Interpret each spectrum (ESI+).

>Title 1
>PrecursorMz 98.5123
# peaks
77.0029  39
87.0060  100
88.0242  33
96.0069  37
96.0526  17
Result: No confident match or formula. Observed at 6.7 min.

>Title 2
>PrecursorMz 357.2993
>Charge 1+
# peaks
97.1039  14
109.1020  13 C8H13+
121.1012  18 C9H13+
135.1157  23 C10H15+
247.2406  27 C18H31+
248.2431  19
265.2522  100 C18H33O+ (C3H8O3 lost)
339.2886  84 C21H39O3+ (H2O lost)
340.2930  20
357.2959  25 precursor
Result: C21H40O4, [M+H]+: MG 18:1 or an isomer (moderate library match). Observed at 6.9 min.

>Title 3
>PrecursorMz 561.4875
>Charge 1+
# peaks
97.1008  39 C7H13+
125.1318  27 C9H17+
245.2223  46
263.2359  100 C18H31O+
264.2389  27
281.2453  37 C18H33O2+
385.2642  17
411.2162  18
543.4730  26 C36H63O3+ (H2O lost)
561.4850  66 precursor
Result: Composition C36H65O4+; not identified further. Estimated probability 1.00. Observed at 7.1 min.

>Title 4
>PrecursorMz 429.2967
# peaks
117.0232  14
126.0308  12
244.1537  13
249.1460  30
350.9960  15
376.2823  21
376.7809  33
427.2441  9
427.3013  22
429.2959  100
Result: No annotation. Observed at 7.2 min.

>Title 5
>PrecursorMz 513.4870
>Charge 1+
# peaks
81.0706  6 C6H9+
83.0852  7 C6H11+
85.1008  14 C6H13+
95.0857  13 C7H11+
123.1168  8 C9H15+
239.2362  100 C16H31O+
240.2393  17
257.2479  77 C16H33O2+
258.2505  13
275.2588  23 C16H35O3+
Result: Composition C32H65O4+; not identified further. Estimated probability 1.00. Observed at 7.7 min.

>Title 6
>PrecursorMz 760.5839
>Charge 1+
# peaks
125.0002  3
146.9819  2
184.0729  100 C5H15NO4P+
185.0771  6
757.5577  6
758.5679  6
760.5856  32 precursor
Result: Ion C42H83NO8P+, likely [M+H]+ of C42H82NO8P; structure open. Likely class: Glycerophospholipids. Estimated probability 0.96. Observed at 7.8 min.

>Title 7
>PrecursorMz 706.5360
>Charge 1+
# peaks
125.0009  5 C2H6O4P+
184.0734  100 C5H15NO4P+
185.0749  4
186.0760  2
703.5731  25
704.5776  6
706.5404  27 precursor
Result: Fragments are those of a phosphatidylcholine. Mass fits PC 30:0, C38H76NO8P, as [M+H]+. Observed at 7.8 min.

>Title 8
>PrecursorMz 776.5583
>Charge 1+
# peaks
86.0960  5 C5H12N+
184.0737  100 C5H15NO4P+
307.2946  9
385.2735  33
386.2747  8
392.2925  12
635.5350  6
774.5507  6
774.5963  8
776.5559  31 precursor
Result: Composition C45H79NO7P+; not identified further. Estimated probability 1.00. Observed at 7.9 min.

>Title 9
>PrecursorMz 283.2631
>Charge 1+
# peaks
85.1019  23 C6H13+
121.1034  19
135.1167  20 C10H15+
167.1448  21
181.1572  20
185.1541  20 C11H21O2+ (C7H14 lost)
199.1688  19 C12H23O2+ (C6H12 lost)
247.2420  57 C18H31+ (2 H2O lost)
265.2519  100 C18H33O+ (H2O lost)
283.2625  47 precursor
Result: Composition C18H35O2+; not identified further. Estimated probability 1.00. Observed at 8.0 min.

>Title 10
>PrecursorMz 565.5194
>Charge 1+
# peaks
135.1165  9 C10H15+
149.1319  5 C11H17+
153.1272  5 C10H17O+
247.2418  14 C18H31+
265.2523  100 C18H33O+
266.2558  16
283.2624  97 C18H35O2+
284.2654  20
529.4988  18 C36H65O2+ (2 H2O lost)
547.5073  17 C36H67O3+ (H2O lost)
Result: Composition C36H69O4+; not identified further. Likely class: Fatty Acyls. Estimated probability 1.00. Observed at 8.0 min.

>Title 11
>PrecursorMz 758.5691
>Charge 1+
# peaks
124.9997  3
184.0729  100 C5H15NO4P+
185.0768  6
756.5488  4
758.5691  46 precursor
Result: Level 3: PC 34:2 | C42H80NO8P | [M+H]+. Observed at 8.2 min.

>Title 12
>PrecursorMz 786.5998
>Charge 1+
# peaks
124.9996  2
184.0730  100 C5H15NO4P+
185.0754  7
603.5361  4
605.5489  3
782.5677  8
783.5687  12
784.5721  5
786.6002  29 precursor
Result: Lipid: PC 36:2 (C44H84NO8P, [M+H]+). Only the total of carbons and double bonds is known. Observed at 8.3 min.

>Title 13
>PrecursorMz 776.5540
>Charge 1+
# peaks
146.9842  31 C4H4O4P+
184.0742  100 C5H15NO4P+
307.2983  15 C21H39O+
385.2707  50
386.2794  16 C21H41NO3P+
392.2974  24 C27H38NO+
597.4892  17
635.5359  22
721.4814  23
776.5561  93 precursor
Result: Composition C45H79NO7P+; not identified further. Estimated probability 0.94. Observed at 8.5 min.

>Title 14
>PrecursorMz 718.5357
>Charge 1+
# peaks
126.0547  11 C6H8NO2+
184.0737  56 C5H15NO4P+
186.0770  12
204.0847  30
205.0919  9
264.2700  37 C18H34N+
407.1658  16
577.5167  100 C37H69O4+
578.5217  35
718.5399  38 precursor
Result: Composition C39H77NO8P+; not identified further. Likely class: Glycerophospholipids. Estimated probability 0.98. Observed at 8.5 min.

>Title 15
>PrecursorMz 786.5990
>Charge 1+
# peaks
125.0009  3
184.0732  100 C5H15NO4P+
185.0771  6
603.5344  3
605.5478  3
782.5685  7
783.5719  13
784.5836  15
786.6003  35 precursor
Result: phosphatidylcholine; PC 36:2; C44H84NO8P; [M+H]+. Observed at 8.8 min.

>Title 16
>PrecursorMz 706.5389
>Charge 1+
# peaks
86.0976  3
124.9990  5 C2H6O4P+
184.0737  100 C5H15NO4P+
185.0747  7
703.5716  10
704.5707  5
706.5425  21 precursor
Result: Level 3: PC 30:0 | C38H76NO8P | [M+H]+. Observed at 8.9 min.

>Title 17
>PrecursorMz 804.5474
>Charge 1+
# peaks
86.0974  7 C5H12N+
146.9809  16
184.0725  100 C5H15NO4P+
621.4776  8
623.5010  10
625.5231  6
745.4794  11 C43H70O8P+ (C3H9N lost)
747.4951  7 C43H72O8P+ (C3H7N lost)
749.5081  7 C43H74O8P+ (C3H5N lost)
804.5502  39 precursor
Result: Lipid PC 38:7 (C46H78NO8P, [M+H]+); chains and positions are not fixed. Estimated probability 0.90. Observed at 9.0 min.

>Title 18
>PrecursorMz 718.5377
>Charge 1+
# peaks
97.0999  8
184.0729  100 C5H15NO4P+
308.2937  6 C20H38NO+
577.4566  10 C32H66O6P+
577.5173  93 C37H69O4+
578.5220  34
579.5221  11
580.5358  6
716.5402  12
718.5425  59 precursor
Result: Composition C39H77NO8P+; not identified further. Likely class: Glycerophospholipids. Estimated probability 1.00. Observed at 9.1 min.

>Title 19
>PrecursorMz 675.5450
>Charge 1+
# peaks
79.0170  3
125.0006  6 C2H6O4P+
183.9871  3
184.0747  100
185.0789  5
283.0477  3
346.8311  3
367.2507  4
535.5090  5
675.5423  12 precursor
Result: Fragments are those of a sphingomyelin. Mass fits SM 32:1;O2, C37H75N2O6P, as [M+H]+. Sum composition; the individual chains are not resolved. Observed at 9.1 min.

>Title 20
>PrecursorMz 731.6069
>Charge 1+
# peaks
124.9993  3
184.0732  100 C5H15NO4P+
185.0758  5
728.5619  2
731.6033  10 precursor
Result: sphingomyelin; SM 36:1;O2; C41H83N2O6P; [M+H]+. Observed at 9.2 min.

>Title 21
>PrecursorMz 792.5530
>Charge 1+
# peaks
184.0731  100 C5H15NO4P+
185.0751  8
605.5482  26 C39H73O4+
606.5563  10
651.5333  11
652.5417  7 C39H75NO4P+
788.6175  15
789.6226  21
790.5572  8
792.5582  9 precursor
Result: Composition C45H79NO8P+; not identified further. Likely class: Glycerophospholipids. Estimated probability 0.97. Observed at 9.3 min.

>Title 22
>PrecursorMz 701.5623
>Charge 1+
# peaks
184.0737  100 C5H15NO4P+
185.0777  5
337.2702  5
339.2817  4
365.2646  2
559.5130  3
561.5271  2
701.5604  21 precursor
Result: [M+H]+ of SM 34:2;O2, C39H77N2O6P (rule-based lipid annotation). Observed at 9.4 min.

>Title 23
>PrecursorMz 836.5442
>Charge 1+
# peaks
184.0728  100 C5H15NO4P+
185.0785  8
341.3060  8 C21H41O3+
577.5187  10 C37H69O4+
578.5211  9
651.5338  77
652.5391  42
653.5569  10
834.6005  17
836.5483  26 precursor
Result: Ion C46H79NO10P+, likely [M+H]+ of C46H78NO10P; structure open. Estimated probability 0.96. Observed at 9.6 min.

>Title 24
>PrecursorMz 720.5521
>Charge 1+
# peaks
124.9983  4
184.0729  100 C5H15NO4P+
185.0767  6
577.5178  11 C37H69O4+
578.5228  3
718.5378  5
720.5523  19 precursor
Result: [M+H]+ of PC 31:0, C39H78NO8P (rule-based lipid annotation). Observed at 9.7 min.

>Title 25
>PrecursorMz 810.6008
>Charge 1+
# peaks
125.0016  3
146.9826  2
184.0732  100 C5H15NO4P+
185.0761  5
627.5295  4
629.5461  3
806.5628  3
807.5649  3
808.5850  19
810.5992  15 precursor
Result: Ion C46H85NO8P+, likely [M+H]+ of C46H84NO8P; structure open. Likely class: Glycerophospholipids. Estimated probability 0.97. Observed at 9.8 min.

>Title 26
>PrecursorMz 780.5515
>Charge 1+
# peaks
125.0000  3
146.9823  5
184.0732  100 C5H15NO4P+
185.0769  4
597.4890  2
637.5554  4 C43H73O3+
638.5590  2
721.4832  3
778.5726  6
780.5543  14 precursor
Result: Ion C44H79NO8P+, likely [M+H]+ of C44H78NO8P; structure open. Likely class: Glycerophospholipids. Estimated probability 0.97. Observed at 10.0 min.

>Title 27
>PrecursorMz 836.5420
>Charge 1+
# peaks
184.0728  100 C5H15NO4P+
185.0745  8
341.3028  5 C21H41O3+
575.5029  5 C37H67O4+
577.5174  6 C37H69O4+
651.5366  62
652.5376  28
653.5455  14
834.5987  29
836.5495  23 precursor
Result: Ion C46H79NO10P+, likely [M+H]+ of C46H78NO10P; structure open. Estimated probability 0.97. Observed at 10.3 min.

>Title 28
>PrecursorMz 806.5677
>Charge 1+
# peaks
146.9827  5
184.0730  100 C5H15NO4P+
185.0773  5
623.5048  3
747.4999  4
748.4996  2
749.5096  2
804.5524  7
806.5665  15 precursor
Result: Ion C46H81NO8P+, likely [M+H]+ of C46H80NO8P; structure open. Likely class: Glycerophospholipids. Estimated probability 0.92. Observed at 10.3 min.

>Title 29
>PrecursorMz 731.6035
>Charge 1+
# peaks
124.9992  3
184.0726  100 C5H15NO4P+
185.0766  6
186.0806  3
339.2927  4
731.6047  22 precursor
Result: Level 3: SM 36:1;O2 | C41H83N2O6P | [M+H]+. Observed at 10.4 min.

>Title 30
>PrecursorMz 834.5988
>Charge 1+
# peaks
184.0732  100 C5H15NO4P+
185.0762  5
575.5037  4 C37H67O4+
576.5098  4
577.5209  3
651.5345  28
652.5389  15
653.5417  6
832.5980  2
834.6001  33 precursor
Result: Lipid: PC 40:6 (C48H84NO8P, [M+H]+). Observed at 10.4 min.

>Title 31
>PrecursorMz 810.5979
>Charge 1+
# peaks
124.9996  7 C2H6O4P+
146.9826  4
184.0731  100 C5H15NO4P+
185.0762  5
627.5337  7 C41H71O4+
628.5376  3
629.5526  4
807.5709  3
808.5825  8
810.6051  17 precursor
Result: Ion C46H85NO8P+, likely [M+H]+ of C46H84NO8P; structure open. Estimated probability 0.96. Observed at 10.4 min.

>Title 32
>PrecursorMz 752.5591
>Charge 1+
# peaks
184.0727  39 C5H15NO4P+
307.3016  7 C21H39O+
361.2732  64 C23H37O3+
362.2760  13
392.2905  31 C20H43NO4P+
484.2815  9 C25H43NO6P+
611.5392  32 C41H71O3+
612.5415  15
613.5535  7 C41H73O3+
752.5615  100 precursor
Result: Composition C43H79NO7P+; not identified further. Likely class: Glycerophospholipids. Estimated probability 1.00. Observed at 10.4 min.

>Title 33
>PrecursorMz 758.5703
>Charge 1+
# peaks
124.9991  3
184.0733  100 C5H15NO4P+
185.0767  4
758.5704  27 precursor
Result: Lipid: PC 34:2 (C42H80NO8P, [M+H]+). Only the total of carbons and double bonds is known. Observed at 10.6 min.

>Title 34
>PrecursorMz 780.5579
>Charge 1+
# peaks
124.9997  4
146.9818  7
184.0732  100 C5H15NO4P+
185.0764  4
386.2778  4
387.2917  3
639.5690  3
721.4824  3
778.5704  6
780.5509  13 precursor
Result: Ion C44H79NO8P+, likely [M+H]+ of C44H78NO8P; structure open. Likely class: Glycerophospholipids. Estimated probability 0.94. Observed at 10.6 min.

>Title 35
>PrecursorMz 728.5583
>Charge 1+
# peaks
184.0733  100 C5H15NO4P+
339.2906  27 C21H39O3+
340.2946  11
390.2762  7
542.4899  12
587.5405  12 C39H71O3+
666.4858  15 C38H69NO6P+ (C3H10O lost)
725.5577  51
726.5546  27
728.5598  34
Result: Composition C41H79NO7P+; not identified further. Estimated probability 0.95. Observed at 10.8 min.

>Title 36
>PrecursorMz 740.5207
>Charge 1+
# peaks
161.1318  7 C12H17+
184.0727  100 C5H15NO4P+
597.4911  20 C39H65O4+
599.5014  51 C39H67O4+
600.5020  13
603.5347  41 C39H71O4+
604.5286  7 C38H70NO4+
738.5129  9
738.5517  15
740.5214  29 precursor
Result: Composition C41H75NO8P+; not identified further. Likely class: Glycerophospholipids. Estimated probability 0.95. Observed at 10.8 min.

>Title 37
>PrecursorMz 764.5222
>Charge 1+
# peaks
184.0733  100 C5H15NO4P+
185.0764  10
623.5039  13 C41H67O4+
624.5152  7
627.5368  17 C41H71O4+
628.5408  6
760.5768  9
761.5872  16
762.6025  11
764.5227  11 precursor
Result: Composition C43H75NO8P+; not identified further. Likely class: Glycerophospholipids. Estimated probability 0.99. Observed at 10.8 min.

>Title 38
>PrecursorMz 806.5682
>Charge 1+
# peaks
125.0002  3
146.9814  12
184.0725  100 C5H15NO4P+
185.0761  4
283.9978  6 C10H7NO7P+
623.5046  3
627.5312  3
747.4977  4
804.5571  4
806.5723  6 precursor
Result: Ion C46H81NO8P+, likely [M+H]+ of C46H80NO8P; structure open. Likely class: Glycerophospholipids. Estimated probability 0.93. Observed at 10.8 min.

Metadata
Source: Mus musculus
MS platform: maXis
Preparation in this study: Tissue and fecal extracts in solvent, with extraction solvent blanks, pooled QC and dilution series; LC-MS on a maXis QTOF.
Title: CalTech murine model autism study
